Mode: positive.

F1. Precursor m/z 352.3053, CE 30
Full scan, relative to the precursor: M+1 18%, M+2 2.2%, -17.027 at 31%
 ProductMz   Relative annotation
    57.070         14    C4H9+
    71.086         17   C5H11+
    85.101         15   C6H13+
    89.060         73
    90.063          1
    99.117          2
   107.070          7 C4H11O3+
   130.086          2
   133.086         33
   151.096          6 C6H15O4+
   177.112          6
   195.122        100 C8H19O5+
   196.126          2
   335.279         57 C18H39O5+
   336.282          4
Call: Likely formula C18H38O5 ([M+NH4]+, ion C18H42NO5+). Likely class: Organooxygen compounds. Confidence 0.97. It comes off at 811 s.
Candidates for C18H38O5 [M+NH4]+, with the chance of each: 2-[2-[2-(2-decoxyethoxy)ethoxy]ethoxy]ethanol, CCCCCCCCCCOCCOCCOCCOCCO (37%) | 2-[2-[2-[2-(8-methylnonoxy)ethoxy]ethoxy]ethoxy]ethanol, CC(C)CCCCCCCOCCOCCOCCOCCO (5%) | other (58%)

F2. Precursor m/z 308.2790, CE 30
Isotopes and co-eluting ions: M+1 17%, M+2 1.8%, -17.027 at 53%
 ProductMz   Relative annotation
    57.070         12    C4H9+
    71.086         18   C5H11+
    85.101         15   C6H13+
    89.060         63
    99.117          2
   107.070          4
   130.087          1
   133.086          9
   151.096        100 C6H15O4+
   152.099          2
   291.252          9 C16H35O4+
Call: Likely formula C16H34O4 ([M+NH4]+, ion C16H38NO4+). Likely class: Organooxygen compounds. Confidence 0.97. It comes off at 811 s.
Candidates for C16H34O4 [M+NH4]+, with the chance of each: 2-[2-(2-decoxyethoxy)ethoxy]ethanol, CCCCCCCCCCOCCOCCOCCO (49%) | 2-[2-[2-(8-methylnonoxy)ethoxy]ethoxy]ethanol, CC(C)CCCCCCCOCCOCCOCCO (14%) | 2-[2-[2-(3-methylnonoxy)ethoxy]ethoxy]ethanol, CCCCCCC(C)CCOCCOCCOCCO (6%) | 2-[2-[2-(7-methylnonoxy)ethoxy]ethoxy]ethanol, CCC(C)CCCCCCOCCOCCOCCO (4%) | other (27%)

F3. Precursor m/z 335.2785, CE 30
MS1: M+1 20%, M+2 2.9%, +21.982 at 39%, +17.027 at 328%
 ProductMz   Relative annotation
    57.070         19    C4H9+
    71.086         23   C5H11+
    85.101         25   C6H13+
    89.060         92
    90.063          1
    99.117          2
   107.070          9 C4H11O3+
   130.086          2
   133.086         41
   151.096          6 C6H15O4+
   177.112          9
   195.122        100 C8H19O5+
   196.126          3
   335.279         11 C18H39O5+ precursor
Call: Ion formula C18H39O5+; adduct and structure open. Likely class: Organooxygen compounds. Confidence 1.00. It comes off at 811 s.

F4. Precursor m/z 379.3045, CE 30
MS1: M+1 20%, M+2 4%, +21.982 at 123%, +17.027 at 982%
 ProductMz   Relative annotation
    57.070         17    C4H9+
    71.086         20   C5H11+
    85.101         18   C6H13+
    87.044          2
    89.060        100  C4H9O2+
    90.063          1
    99.117          1
   107.070          5 C4H11O3+
   130.086          3
   133.086         58
   134.089          1
   141.164          1
   151.096          6 C6H15O4+
   177.112         10 C8H17O4+
   195.122          5 C8H19O5+
   221.139          1
   239.149         61 C10H23O6+
   240.152          2
   379.306          8 C20H43O6+ precursor
Call: Ion formula C20H43O6+; adduct and structure open. Likely class: Organooxygen compounds. Confidence 1.00. It comes off at 812 s.

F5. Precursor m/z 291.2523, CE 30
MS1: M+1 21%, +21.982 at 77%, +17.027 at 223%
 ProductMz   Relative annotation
    56.016          3
    57.070         19    C4H9+
    59.050          5   C3H7O+
    71.086         24   C5H11+
    85.101         22   C6H13+
    89.060        100
    96.103          3
   103.035          3
   107.070          5 C4H11O3+
   133.086         12
   151.096         64 C6H15O4+
   197.168          3
   211.027         13
   225.042         19
   227.022         29
   269.057          4
   286.882          4
Call: Likely formula C16H34O4 ([M+H]+, ion C16H35O4+). Likely class: Organooxygen compounds. Confidence 0.97. It comes off at 812 s.
Candidates for C16H34O4 [M+H]+, with the chance of each: 2-[2-(2-decoxyethoxy)ethoxy]ethanol, CCCCCCCCCCOCCOCCOCCO (39%) | 2-[2-[2-(3-methylnonoxy)ethoxy]ethoxy]ethanol, CCCCCCC(C)CCOCCOCCOCCO (4%) | other (57%)

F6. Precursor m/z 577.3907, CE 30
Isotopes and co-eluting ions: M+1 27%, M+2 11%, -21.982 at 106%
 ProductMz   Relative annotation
    59.050          4   C3H7O+
    87.044          1  C4H7O2+
    89.060          1  C4H9O2+
   101.059          1  C5H9O2+
   117.091          1 C6H13O2+
   133.085          1
   149.023          1  C8H5O3+
   577.391        100 C28H58NaO10+ precursor
Call: Likely formula C28H58O10 ([M+Na]+, ion C28H58NaO10+). This ion alone may not settle the call. Confidence 0.92. It comes off at 813 s.

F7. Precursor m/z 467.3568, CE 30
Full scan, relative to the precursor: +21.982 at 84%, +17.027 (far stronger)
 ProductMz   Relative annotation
    57.070         14    C4H9+
    71.086         17   C5H11+
    73.065          2
    85.101         17   C6H13+
    87.044          4
    89.060        100  C4H9O2+
    90.063          2
    99.117          2
   103.039          3
   107.070          3
   117.091          2
   130.086          3
   133.086         58
   141.163          3
   177.112         17 C8H17O4+
   221.138          3
   239.148          4
   273.242          2
   283.175          3
   327.201         24 C14H31O8+
   328.204          1
   467.357          5 C24H51O8+ precursor
Call: Likely formula C24H50O8 ([M+H]+, ion C24H51O8+). Likely class: Organooxygen compounds. Confidence 0.97. It comes off at 814 s.
Candidates for C24H50O8 [M+H]+, with the chance of each: CCCCCCCCCCOCCOCCOCCOCCOCCOCCOCCO (47%) | other (53%)

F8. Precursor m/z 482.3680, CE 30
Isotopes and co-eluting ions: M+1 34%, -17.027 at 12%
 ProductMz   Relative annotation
    57.070          8    C4H9+
    59.050          3
    71.086         18   C5H11+
    85.101         10   C6H13+
    86.096          2
    87.044          1
    89.060          7  C4H9O2+
   101.060          1
   104.107         14
   133.086          2
   177.112          1
   184.073          2
   199.169         15 C12H23O2+
   213.185        100 C13H25O2+
   214.188          5
   465.342          8 C24H49O8+
   482.363         10 C24H52NO8+ precursor
Call: Ion formula C24H52NO8+; adduct and structure open. Confidence 0.95. It comes off at 816 s.

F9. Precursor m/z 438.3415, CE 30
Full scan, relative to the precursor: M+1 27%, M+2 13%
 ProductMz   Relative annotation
    57.070          7    C4H9+
    59.050          2
    71.086         15   C5H11+
    85.101         10   C6H13+
    89.060          5  C4H9O2+
   133.086          3
   199.169          6 C12H23O2+
   213.185        100 C13H25O2+
   214.188          5
   421.315          5 C22H45O7+
   438.345          1 C22H48NO7+ precursor
Call: Tentative composition C22H48NO7+. Confidence 0.67. It comes off at 817 s.

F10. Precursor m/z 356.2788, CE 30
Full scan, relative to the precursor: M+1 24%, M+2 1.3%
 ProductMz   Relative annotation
    57.070         43    C4H9+
    77.040          1
    89.060         28
    91.054          1
    93.070          8    C7H9+
    95.049          3
   121.065         57   C8H9O+
   122.068          1
   133.086         13
   139.075          5 C8H11O2+
   147.080          2
   165.091         31 C10H13O2+
   166.094          1
   183.101          1
   209.117          2
   227.127        100 C12H19O4+
   228.131          4
   339.252          2
   356.279          3 C20H38NO4+ precursor
Call: Ion formula C20H38NO4+; adduct and structure open. Likely class: Benzene and substituted derivatives. Confidence 1.00. It comes off at 818 s.

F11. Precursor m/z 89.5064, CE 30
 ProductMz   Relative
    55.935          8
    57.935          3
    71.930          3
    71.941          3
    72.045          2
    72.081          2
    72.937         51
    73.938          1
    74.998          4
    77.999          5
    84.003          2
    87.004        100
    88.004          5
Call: No confident match or formula. It comes off at 819 s.

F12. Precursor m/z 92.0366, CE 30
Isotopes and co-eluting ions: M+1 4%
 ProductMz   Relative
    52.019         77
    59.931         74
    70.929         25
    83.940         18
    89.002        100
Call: Unknown. It comes off at 823 s.

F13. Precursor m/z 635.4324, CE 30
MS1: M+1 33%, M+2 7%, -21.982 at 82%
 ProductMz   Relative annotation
    57.034          1   C3H5O+
    59.050          4   C3H7O+
    87.044          1  C4H7O2+
    89.060          2  C4H9O2+
   101.060          1  C5H9O2+
   115.075          1 C6H11O2+
   117.091          1 C6H13O2+
   133.086          1
   635.433        100 C31H64NaO11+ precursor
Call: Likely formula C31H64O11 ([M+Na]+, ion C31H64NaO11+). Likely class: Organooxygen compounds. This ion alone may not settle the call. Confidence 0.90. It comes off at 824 s.

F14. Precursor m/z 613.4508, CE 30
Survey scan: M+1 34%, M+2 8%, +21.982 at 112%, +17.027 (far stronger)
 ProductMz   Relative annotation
    57.070         28    C4H9+
    59.050         22   C3H7O+
    71.086         38   C5H11+
    73.065         11   C4H9O+
    83.086          4   C6H11+
    85.101         40   C6H13+
    87.044         21  C4H7O2+
    89.060        100  C4H9O2+
    99.117          6   C7H15+
   101.059          3
   103.075          4
   107.070          4
   117.054          4
   117.091         16 C6H13O2+
   130.086          4
   131.070          4 C6H11O3+
   133.086         43
   141.163         11  C10H21+
   161.117          4
   177.112         17 C8H17O4+
   221.138          6 C10H21O5+
   273.242          6 C16H33O3+
Call: Likely formula C31H64O11 ([M+H]+, ion C31H65O11+). Likely class: Organooxygen compounds. Confidence 0.96. It comes off at 825 s.
Candidates for C31H64O11 [M+H]+, with the chance of each: CCCCCCCCCCCOCCOCCOCCOCCOCCOCCOCCOCCOCCOCCO (17%) | CCCCCCCCCCOCCCOCCOCCOCCOCCOCCOCCOCCOCCOCCO (in silico) (6%) | CCCCCCCCCCOCC(C)OCCOCCOCCOCCOCCOCCOCCOCCOCCO (in silico) (3%) | other (74%)

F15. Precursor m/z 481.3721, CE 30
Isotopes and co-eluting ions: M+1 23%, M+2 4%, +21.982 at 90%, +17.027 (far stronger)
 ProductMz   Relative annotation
    57.070         40    C4H9+
    59.050         27   C3H7O+
    71.086         55   C5H11+
    73.065          8   C4H9O+
    83.085          7   C6H11+
    85.101         61   C6H13+
    87.044         16  C4H7O2+
    89.060        100  C4H9O2+
    99.117          9   C7H15+
   103.075          5 C5H11O2+
   107.070          3
   117.091         10 C6H13O2+
   131.070          5 C6H11O3+
   133.086         39
   141.163         11  C10H21+
   147.101          3
   177.112         18 C8H17O4+
   213.184          4
   273.242          5 C16H33O3+
   283.174          8 C12H27O7+
   341.217          6 C15H33O8+
   481.372          4 C25H53O8+ precursor
Call: Likely formula C25H52O8 ([M+H]+, ion C25H53O8+). Likely class: Organooxygen compounds. Confidence 0.94. It comes off at 826 s.
Candidates for C25H52O8 [M+H]+, with the chance of each: CCCCCCCCCCCOCCOCCOCCOCCOCCOCCOCCO (30%) | other (70%)

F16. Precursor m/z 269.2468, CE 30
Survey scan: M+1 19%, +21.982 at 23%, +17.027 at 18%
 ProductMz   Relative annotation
    57.070         14    C4H9+
    69.070         91    C5H9+
    81.070         23    C6H9+
    83.086         33   C6H11+
    85.065         17   C5H9O+
    95.085         44   C7H11+
    97.101         16   C7H13+
   107.085         17   C8H11+
   109.101        100   C8H13+
   111.117         24   C8H15+
   121.101         22   C9H13+
   123.117         74   C9H15+
   127.111         20  C8H15O+
   135.116         15  C10H15+
   137.132         35  C10H17+
   149.132         16
   151.148         12  C11H19+
   163.148         22
   177.164         10
   191.180         22  C14H23+
   233.226         15  C17H29+
   269.247         17 C17H33O2+ precursor
Call: Likely formula C17H32O2 ([M+H]+, ion C17H33O2+). Confidence 0.86. It comes off at 827 s.
Candidates for C17H32O2 [M+H]+, with the chance of each: CC(O)CC1C(C)(O)CCC2C(C)(C)CCCC21C (16%) | other (84%)

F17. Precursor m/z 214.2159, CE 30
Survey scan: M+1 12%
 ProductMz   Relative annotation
    57.070         18    C4H9+
    69.070          1
    71.086         12   C5H11+
    85.101          6   C6H13+
    88.076          1 C4H10NO+
   214.216        100 C13H28NO+ precursor
Call: Ion formula C13H28NO+; adduct and structure open. Confidence 1.00. It comes off at 827 s.

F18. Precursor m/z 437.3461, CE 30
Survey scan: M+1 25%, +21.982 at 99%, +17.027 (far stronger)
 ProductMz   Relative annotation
    57.070         45    C4H9+
    59.050         17   C3H7O+
    71.086         60   C5H11+
    73.065          4   C4H9O+
    83.086          6   C6H11+
    85.101         60   C6H13+
    87.044         13  C4H7O2+
    89.060        100  C4H9O2+
    99.117         10   C7H15+
   103.075          7 C5H11O2+
   117.091          7 C6H13O2+
   131.070          4
   133.086         69
   141.164         13  C10H21+
   147.101          4 C7H15O3+
   177.112         11 C8H17O4+
   221.138          8 C10H21O5+
   239.149          9 C10H23O6+
   273.242          8 C16H33O3+
   279.181          3
   297.190         14 C13H29O7+
   437.348          6 C23H49O7+ precursor
Call: Ion formula C23H49O7+; adduct and structure open. Likely class: Organooxygen compounds. Confidence 1.00. It comes off at 827 s.

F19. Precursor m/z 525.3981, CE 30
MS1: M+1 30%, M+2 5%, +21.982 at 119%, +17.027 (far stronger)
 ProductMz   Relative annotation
    57.070         33    C4H9+
    59.050         11   C3H7O+
    71.086         43   C5H11+
    73.065          9   C4H9O+
    83.086          4   C6H11+
    85.101         45   C6H13+
    87.044         16  C4H7O2+
    89.060        100  C4H9O2+
    99.117          7   C7H15+
   103.075          4
   107.070          3
   117.054          3
   117.091          9 C6H13O2+
   130.086          3
   131.070          3
   133.086         39
   141.163         10  C10H21+
   177.112         13 C8H17O4+
   221.138          5 C10H21O5+
   273.242          5 C16H33O3+
   327.201          4
   385.242          3
Call: Likely formula C27H56O9 ([M+H]+, ion C27H57O9+). Likely class: Organooxygen compounds. Confidence 0.98. It comes off at 827 s.
Candidates for C27H56O9 [M+H]+, with the chance of each: CCCCCCCCCCCOCCOCCOCCOCCOCCOCCOCCOCCO (43%) | other (57%)

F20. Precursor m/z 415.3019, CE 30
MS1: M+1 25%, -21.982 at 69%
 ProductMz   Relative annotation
    59.050          1   C3H7O+
   119.085          4   C9H11+
   415.302        100 C21H44NaO6+ precursor
Call: Likely formula C21H44O6 ([M+Na]+, ion C21H44NaO6+). Likely class: Organooxygen compounds. This ion alone may not settle the call. Confidence 0.91. It comes off at 828 s.

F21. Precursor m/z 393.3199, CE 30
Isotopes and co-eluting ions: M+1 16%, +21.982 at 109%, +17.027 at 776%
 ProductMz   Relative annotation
    57.070         32    C4H9+
    59.050         10   C3H7O+
    71.086         39   C5H11+
    73.065          3
    83.086          3
    85.101         39   C6H13+
    87.044          6  C4H7O2+
    89.060        100
    99.117          5   C7H15+
   103.075          4 C5H11O2+
   107.070          4
   130.086          4
   131.070          2
   133.086         21
   141.163          5  C10H21+
   147.101          4
   177.112         25
   195.122          6 C8H19O5+
   235.153          7 C11H23O5+
   253.164         25 C11H25O6+
   376.260          3
   393.322         10 C21H45O6+ precursor
Call: Ion formula C21H45O6+; adduct and structure open. Likely class: Organooxygen compounds. May be an in-source fragment. Confidence 1.00. It comes off at 829 s.

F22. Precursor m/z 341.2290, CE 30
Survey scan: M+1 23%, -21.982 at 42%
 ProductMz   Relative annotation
    59.050          1
    87.044          1  C4H7O2+
    89.060         15
   131.070          1 C6H11O3+
   133.086          7
   143.032          1 C4H8NaO4+
   177.112          3
   341.230        100 C17H34NaO5+ precursor
Call: Likely formula C17H34O5 ([M+Na]+, ion C17H34NaO5+). This ion alone may not settle the call. Confidence 0.92. It comes off at 829 s.

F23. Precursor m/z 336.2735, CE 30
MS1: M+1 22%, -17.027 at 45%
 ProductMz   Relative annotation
    57.070         49    C4H9+
    59.050         11   C3H7O+
    69.070          7    C5H9+
    71.086         59   C5H11+
    75.044          8  C3H7O2+
    81.070          5    C6H9+
    83.086          4   C6H11+
    85.101         58   C6H13+
    89.059          7
    95.086          4
    97.101          4   C7H13+
    99.117          9   C7H15+
   103.039        100  C4H7O3+
   117.054          3
   121.049         48  C4H9O4+
   133.085          4
   141.163         11  C10H21+
   161.081         10 C7H13O4+
   179.091         58 C7H15O5+
   291.123          3
   301.237          3
   319.248          9 C17H35O5+
Call: Likely formula C17H34O5 ([M+NH4]+, ion C17H38NO5+). Confidence 0.99. It comes off at 830 s.

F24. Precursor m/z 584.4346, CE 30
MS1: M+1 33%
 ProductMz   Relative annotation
    57.034          6   C3H5O+
    57.070          9    C4H9+
    59.050          2
    64.938          2
    71.086         11   C5H11+
    73.065          3
    75.044          3
    85.101         11   C6H13+
    87.044          6  C4H7O2+
    89.060         25  C4H9O2+
   101.059        100  C5H9O2+
   102.063          2
   117.091          2
   133.086          9
   141.163          2
   145.086          6 C7H13O3+
   177.112          3
   213.184          5 C13H25O2+
   233.138          2
   273.242          1
   567.408          2
   584.436         49 C29H62NO10+ precursor
Call: Likely formula C29H58O10 ([M+NH4]+, ion C29H62NO10+). Confidence 0.93. It comes off at 831 s.

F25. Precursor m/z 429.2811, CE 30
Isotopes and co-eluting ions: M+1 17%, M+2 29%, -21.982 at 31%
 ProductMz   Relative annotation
   187.058          2 C6H12NaO5+
   371.276          3 C19H40NaO5+
   385.256          1 C19H38NaO6+
   429.282        100 C21H42NaO7+ precursor
Call: Likely formula C21H42O7 ([M+Na]+, ion C21H42NaO7+). Confidence 0.96. It comes off at 832 s.
Candidates for C21H42O7 [M+Na]+, with the chance of each: CCCCCCCCCCCOCCOCCOCCOCCOCC(=O)O (44%) | other (56%)

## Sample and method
Acquired on: Thermo Scientific Q Exactive Plus
Accession: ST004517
